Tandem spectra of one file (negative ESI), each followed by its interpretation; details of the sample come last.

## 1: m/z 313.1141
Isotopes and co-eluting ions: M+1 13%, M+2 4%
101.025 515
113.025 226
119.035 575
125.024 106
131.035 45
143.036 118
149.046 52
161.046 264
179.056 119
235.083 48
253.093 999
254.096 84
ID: C11H21O10-; most likely C9H18O8 as [M+CH3COO]-. No structure assigned. Eluted at 27 s.
Structure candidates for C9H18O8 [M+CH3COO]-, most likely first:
3-(2,3-dihydroxypropoxy)-6-(hydroxymethyl)oxane-2,4,5-triol, OCC(O)COC1C(O)OC(CO)C(O)C1O, p=19%
OCC(O)COC1OC(CO)C(O)C(O)C1O, p=12%
2-(alpha-galactosyl)glycerol, OCC(CO)OC1OC(CO)C(O)C(O)C1O, p=9%
6-(2,3-dihydroxypropoxymethyl)oxane-2,3,4,5-tetrol, OCC(O)COCC1OC(O)C(O)C(O)C1O, p=3%
other, p=57%
Peaks:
101.025 C4H5O3-
113.025 C5H5O3-
119.035 C4H7O4-
125.024 C6H5O3-
131.035 C5H7O4-
143.036 C6H7O4-
149.046 C5H9O5-
161.046 C6H9O5-
179.056 C6H11O6-
235.083 C9H15O7- (C2H6O3 lost)
253.093 C9H17O8- (C2H4O2 lost)

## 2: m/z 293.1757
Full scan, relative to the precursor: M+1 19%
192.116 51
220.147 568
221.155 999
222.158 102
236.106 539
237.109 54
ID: The ion is C17H25O4-. Eluted at 329 s.
Peaks:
220.147 C14H20O2-•
221.155 C14H21O2- (C3H4O2 lost)
236.106 C13H16O4-•

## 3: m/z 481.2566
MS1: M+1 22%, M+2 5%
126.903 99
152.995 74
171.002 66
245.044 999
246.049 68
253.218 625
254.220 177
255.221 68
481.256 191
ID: [M-H]- of LPG 16:1, C22H43O9P (rule-based lipid annotation). Eluted at 418 s.
Peaks:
152.995 C3H6O5P-
245.044 C6H14O8P-
253.218 C16H29O2-
481.256 C22H42O9P- precursor

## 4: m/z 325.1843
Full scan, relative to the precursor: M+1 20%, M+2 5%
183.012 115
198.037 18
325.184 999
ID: C18H29O3S-; most likely C18H30O3S as [M-H]-. No structure assigned. Class: Benzene and substituted derivatives. Eluted at 429 s.
Structure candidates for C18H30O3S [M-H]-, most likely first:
4-dodecan-2-ylbenzenesulfonic acid, CCCCCCCCCCC(C)c1ccc(S(=O)(=O)O)cc1, p=18%
4-dodecan-3-ylbenzenesulfonic acid, CCCCCCCCCC(CC)c1ccc(S(=O)(=O)O)cc1, p=12%
4-dodecan-4-ylbenzenesulfonic acid, CCCCCCCCC(CCC)c1ccc(S(=O)(=O)O)cc1, p=5%
4-dodecan-5-ylbenzenesulfonic acid, CCCCCCCC(CCCC)c1ccc(S(=O)(=O)O)cc1, p=3%
other, p=62%
Peaks:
183.012 C8H7O3S-
325.184 C18H29O3S- precursor

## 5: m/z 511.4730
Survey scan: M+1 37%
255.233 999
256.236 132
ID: The ion is C32H63O4-. Eluted at 540 s.
Peaks:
255.233 C16H31O2-

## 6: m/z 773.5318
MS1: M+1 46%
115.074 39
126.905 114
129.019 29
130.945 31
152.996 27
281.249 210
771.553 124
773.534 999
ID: Head-group and chain ions give phosphatidylglycerol (or its isomer BMP): PG 18:1_18:1, C42H79O10P, [M-H]-. Chain lengths come from the fragments; sn-positions and double-bond positions are open. Eluted at 655 s.
Peaks:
129.019 C5H5O4-
152.996 C3H6O5P-
281.249 C18H33O2-
773.534 C42H78O10P- precursor

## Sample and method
Source: Asparagopsis taxiformis
MS platform: Bruker timsTOF
Sample: material: gametophyte thalli; sampling year: 2021; extract: crude extract; time: Fall; site: Bat galim; month: 10
Data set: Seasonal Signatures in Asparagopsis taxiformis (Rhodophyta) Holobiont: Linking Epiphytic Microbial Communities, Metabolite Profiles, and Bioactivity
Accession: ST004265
